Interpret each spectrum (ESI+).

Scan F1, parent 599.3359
data = [(70.0646, 100, "C4H8N+"), (86.0958, 31, "C5H12N+"), (127.0856, 13, "C6H11N2O+"), (155.0803, 33, "C7H11N2O2+"), (183.1477, 6, "C10H19N2O+"), (284.1217, 21, "C12H18N3O5+"), (397.2047, 12, "C18H29N4O6+"), (486.2519, 8, "C21H36N5O8+"), (510.2877, 7, "C24H40N5O7+"), (599.3347, 48, "precursor")]
Annotation: C27H47N6O9+; most likely C27H46N6O9 as [M+H]+. No structure assigned. Observed at 239 s.

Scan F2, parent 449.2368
data = [(70.0647, 100, "C4H8N+"), (86.0958, 11, "C5H12N+"), (127.0857, 6, "C6H11N2O+"), (136.0748, 22, "C8H10NO+"), (155.0804, 8, "C7H11N2O2+"), (233.1268, 7, "C13H17N2O2+"), (261.1213, 6, "C14H17N2O3+"), (279.1312, 5, "C14H19N2O4+"), (286.1738, 19, "C13H24N3O4+"), (449.2335, 20, "precursor")]
Annotation: C22H33N4O6+; most likely C22H32N4O6 as [M+H]+. No structure assigned. Observed at 238 s.
Structure candidates for C22H32N4O6 [M+H]+, most likely first: CCC(C)C(NC(=O)CNC(=O)C1CCCN1C(=O)C(N)Cc1ccc(O)cc1)C(=O)O 0.15 | CC(C)CC(NC(=O)CNC(=O)C1CCCN1C(=O)C(N)Cc1ccc(O)cc1)C(=O)O (in silico) 0.04 | not listed 0.81

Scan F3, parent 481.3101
data = [(70.0647, 20, "C4H8N+"), (72.0803, 11, "C4H10N+"), (86.0958, 25, "C5H12N+"), (95.0599, 7, "C5H7N2+"), (110.0705, 100, "C5H8N3+"), (120.0800, 29, "C8H10N+"), (178.1325, 29, "C10H16N3+"), (223.1535, 39), (251.1481, 44, "C12H19N4O2+"), (481.3109, 23, "precursor")]
Annotation: C23H41N6O5+; most likely C23H40N6O5 as [M+H]+. No structure assigned. Observed at 235 s.

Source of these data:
Organism or sample type: Homo sapiens
Acquired on: Q Exactive
Treatment: before Trikafta
Clinical group: cystic fibrosis
Project: Metabolome Dynamics after Trikafta Administration in Cystic Fibrosis
Repository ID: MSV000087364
